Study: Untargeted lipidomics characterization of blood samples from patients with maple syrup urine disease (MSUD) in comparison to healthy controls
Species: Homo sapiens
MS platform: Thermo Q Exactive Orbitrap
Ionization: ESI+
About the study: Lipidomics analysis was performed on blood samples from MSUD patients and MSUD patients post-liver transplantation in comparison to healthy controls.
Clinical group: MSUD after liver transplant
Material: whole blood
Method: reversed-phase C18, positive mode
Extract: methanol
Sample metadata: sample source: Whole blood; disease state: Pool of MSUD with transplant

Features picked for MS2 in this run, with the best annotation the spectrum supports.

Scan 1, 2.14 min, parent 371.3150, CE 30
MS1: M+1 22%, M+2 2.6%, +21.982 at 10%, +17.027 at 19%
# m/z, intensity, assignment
285.0084, 4, 
279.2645, 3, 
166.9146, 4, 
158.1325, 3, 
147.0653, 54, C6H11O4+
137.0038, 3, 
129.0549, 100, C6H9O3+
120.9355, 3, 
111.0446, 43, C6H7O2+
101.0602, 50, C5H9O2+
91.0580, 5, 
83.0500, 4, C5H7O+
71.0865, 25, C5H11+
61.0315, 2, 
57.0709, 24, C4H9+
55.0554, 4, C4H7+
54.0551, 3, 
Call: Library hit: Di(2-ethylhexyl) adipate; C22H42O4; [M+H]+; CCCCC(CC)COC(=O)CCCCC(=O)OCC(CC)CCCC.

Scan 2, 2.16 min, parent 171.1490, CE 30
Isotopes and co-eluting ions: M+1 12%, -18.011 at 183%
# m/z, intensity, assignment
171.1492, 100, C9H19N2O+ precursor
130.1587, 3, 
89.0717, 56, C3H9N2O+ loss of C6H10
83.0863, 8, C6H11+ loss of C3H8N2O
72.0453, 30, C3H6NO+ loss of C6H13N
Call: C9H19N2O+; most likely C9H18N2O as [M+H]+. No structure assigned.
Chance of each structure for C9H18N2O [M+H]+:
- 3-Cyclohexyl-1,1-dimethylurea, CN(C)C(=O)NC1CCCCC1: 0.36
- none of these: 0.64

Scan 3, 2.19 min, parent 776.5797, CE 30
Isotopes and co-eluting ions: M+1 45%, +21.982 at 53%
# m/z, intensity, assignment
674.7885, 2, 
580.2901, 2, 
558.9379, 3, 
384.9641, 3, 
254.2214, 2, 
218.0632, 2, 
203.8012, 2, 
184.0734, 100, C5H15NO4P+
152.1606, 2, 
86.0973, 7, C5H12N+
77.1058, 2, 
67.0552, 2, 
Call: The ion is C42H83NO9P+. Class: Glycerophospholipids.

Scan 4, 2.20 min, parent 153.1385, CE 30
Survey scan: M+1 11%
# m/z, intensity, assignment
153.1387, 100, C9H17N2+ precursor
124.0998, 3, 
123.0921, 1, C7H11N2+ loss of C2H6
111.0808, 1, 
110.0843, 1, 
109.0766, 1, C6H9N2+ loss of C3H8
107.0860, 1, C8H11+ loss of CH6N2
93.0707, 1, C7H9+ loss of C2H8N2
Call: The ion is C9H17N2+.

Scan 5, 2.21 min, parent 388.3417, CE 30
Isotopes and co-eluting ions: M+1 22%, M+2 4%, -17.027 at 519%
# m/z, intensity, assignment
147.0658, 37, C6H11O4+
129.0547, 100, C6H9O3+
111.0443, 30, C6H7O2+
101.0605, 29, C5H9O2+
71.0863, 23, C5H11+
Call: The ion is C22H46NO4+. Class: Fatty Acyls.

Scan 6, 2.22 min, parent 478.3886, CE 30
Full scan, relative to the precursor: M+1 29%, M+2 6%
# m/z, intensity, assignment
102.1282, 5, C6H16N+
88.1128, 100, C5H14N+
72.0711, 2, 
58.0805, 2, 
Call: The ion is C29H52NO4+. Class: Steroids and steroid derivatives.

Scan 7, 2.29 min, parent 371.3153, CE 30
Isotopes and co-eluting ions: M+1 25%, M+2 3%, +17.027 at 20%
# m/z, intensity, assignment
147.0653, 38, C6H11O4+
129.0549, 100, C6H9O3+
113.1329, 1, 
111.0446, 47, C6H7O2+
101.0603, 39, C5H9O2+
83.0500, 5, C5H7O+
71.0865, 24, C5H11+
57.0709, 19, C4H9+
55.0553, 5, C4H7+
Call: Di(2-ethylhexyl) adipate, C22H42O4, [M+H]+, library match (level 2). SMILES CCCCC(CC)COC(=O)CCCCC(=O)OCC(CC)CCCC

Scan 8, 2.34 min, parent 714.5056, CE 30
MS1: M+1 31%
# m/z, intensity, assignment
573.4872, 100, 
529.2382, 20, 
389.3247, 19, 
324.2437, 20, 
180.9791, 20, 
171.9673, 18, 
166.7908, 18, 
135.1161, 17, 
121.1019, 17, C9H13+
95.0862, 19, C7H11+
64.0588, 14, 
57.0710, 18, C4H9+
53.9078, 14, 
Call: PE 34:3, C39H72NO8P, [M+H]+; phosphatidylethanolamine by its class-specific fragments.

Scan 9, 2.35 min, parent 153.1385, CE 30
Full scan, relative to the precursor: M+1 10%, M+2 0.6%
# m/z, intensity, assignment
153.1387, 100, C9H17N2+ precursor
124.0997, 4, 
123.0924, 1, C7H11N2+ loss of C2H6
111.0812, 1, 
97.0765, 1, C5H9N2+ loss of C4H8
93.0704, 1, C7H9+ loss of C2H8N2
83.0613, 1, C4H7N2+ loss of C5H10
Call: The ion is C9H17N2+.

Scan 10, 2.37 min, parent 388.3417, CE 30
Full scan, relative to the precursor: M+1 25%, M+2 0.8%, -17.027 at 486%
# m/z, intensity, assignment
372.9840, 5, 
352.2091, 4, 
181.0278, 5, 
161.2106, 5, 
147.0652, 68, C6H11O4+
144.8838, 4, 
129.0549, 100, C6H9O3+
122.1419, 5, 
111.0447, 37, C6H7O2+
101.0604, 27, C5H9O2+
71.0866, 24, C5H11+
57.0708, 12, C4H9+
Call: The ion is C22H46NO4+. Class: Fatty Acyls.

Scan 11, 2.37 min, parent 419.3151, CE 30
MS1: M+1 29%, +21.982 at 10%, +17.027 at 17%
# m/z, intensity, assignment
192.0531, 5, 
149.0236, 70, C8H5O3+
120.8631, 5, 
118.0037, 4, 
85.1020, 51, C6H13+
81.9509, 4, 
71.0865, 100, C5H11+
57.0709, 51, C4H9+
Call: C26H43O4+ fits the precursor and fragments; [M+H]+ of C26H42O4. Structure not assigned.

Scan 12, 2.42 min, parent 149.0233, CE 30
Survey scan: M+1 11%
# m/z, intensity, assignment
149.0234, 100, C8H5O3+ precursor
121.0293, 22, C7H5O2+ loss of CO
107.0860, 8, 
105.0346, 17, C7H5O+ loss of CO2
55.0263, 6, 
Call: The ion is C8H5O3+.

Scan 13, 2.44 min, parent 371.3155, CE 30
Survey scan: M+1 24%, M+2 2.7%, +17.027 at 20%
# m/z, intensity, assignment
268.2629, 2, 
147.0653, 55, C6H11O4+
129.0549, 100, C6H9O3+
113.1334, 1, 
111.0446, 48, C6H7O2+
101.0603, 44, C5H9O2+
91.0580, 1, 
83.0500, 6, C5H7O+
71.0865, 25, C5H11+
57.0709, 17, C4H9+
55.0553, 6, C4H7+
Call: Level 2: Di(2-ethylhexyl) adipate | C22H42O4 | [M+H]+ | CCCCC(CC)COC(=O)CCCCC(=O)OCC(CC)CCCC

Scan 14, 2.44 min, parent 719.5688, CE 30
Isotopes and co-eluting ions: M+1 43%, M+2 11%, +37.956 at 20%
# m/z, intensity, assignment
436.2089, 1, 
379.9603, 1, 
184.0734, 100, C5H15NO4P+
125.0004, 3, 
104.1077, 2, 
86.0972, 6, C5H12N+
Call: C39H80N2O7P+; most likely C39H79N2O7P as [M+H]+. No structure assigned.

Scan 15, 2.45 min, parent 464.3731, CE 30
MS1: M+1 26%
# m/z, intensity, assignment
401.9918, 12, 
285.0039, 13, 
88.1127, 42, C5H14N+
74.0974, 100, C4H12N+
71.0862, 14, C5H11+
68.8954, 13, 
57.0709, 15, C4H9+
Call: The ion is C28H50NO4+.

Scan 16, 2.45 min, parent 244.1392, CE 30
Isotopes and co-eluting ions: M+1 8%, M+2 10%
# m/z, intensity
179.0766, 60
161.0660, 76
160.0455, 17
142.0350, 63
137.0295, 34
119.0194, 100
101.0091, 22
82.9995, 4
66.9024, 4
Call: No annotation.

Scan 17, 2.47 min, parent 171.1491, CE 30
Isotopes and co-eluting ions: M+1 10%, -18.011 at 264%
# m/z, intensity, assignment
171.1495, 100, C9H19N2O+ precursor
164.0805, 3, 
130.1592, 3, 
114.9597, 3, 
111.0803, 3, C7H11O+ loss of C2H8N2
101.0600, 3, 
89.0717, 61, C3H9N2O+ loss of C6H10
83.0864, 10, C6H11+ loss of C3H8N2O
72.0454, 33, C3H6NO+ loss of C6H13N
Call: C9H19N2O+; most likely C9H18N2O as [M+H]+. No structure assigned.
Chance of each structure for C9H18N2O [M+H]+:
- 3-Cyclohexyl-1,1-dimethylurea, CN(C)C(=O)NC1CCCCC1: 0.36
- none of these: 0.64

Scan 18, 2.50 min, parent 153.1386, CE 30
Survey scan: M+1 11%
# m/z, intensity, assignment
153.1388, 100, C9H17N2+ precursor
124.0999, 2, 
123.0919, 1, C7H11N2+ loss of C2H6
111.0805, 1, 
109.0766, 1, C6H9N2+ loss of C3H8
93.0703, 1, C7H9+ loss of C2H8N2
66.9773, 1, 
64.0249, 1, 
Call: The ion is C9H17N2+.

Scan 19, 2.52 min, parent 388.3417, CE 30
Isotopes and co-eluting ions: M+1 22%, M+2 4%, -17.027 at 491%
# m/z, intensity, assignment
354.9095, 12, 
180.8992, 8, 
147.0652, 61, C6H11O4+
129.0550, 100, C6H9O3+
111.0447, 28, C6H7O2+
101.0602, 40, C5H9O2+
71.0863, 21, C5H11+
57.0708, 12, C4H9+
Call: The ion is C22H46NO4+. Class: Fatty Acyls.

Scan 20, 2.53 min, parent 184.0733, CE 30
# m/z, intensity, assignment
184.0735, 100, C5H15NO4P+ precursor
142.0352, 4, 
137.0291, 5, 
125.0001, 19, C2H6O4P+ loss of C3H9N
119.0193, 8, 
86.0972, 33, C5H12N+ loss of H3PO4
60.9414, 2, 
60.0818, 7, C3H10N+
Call: The ion is C5H15NO4P+. May be an in-source fragment.
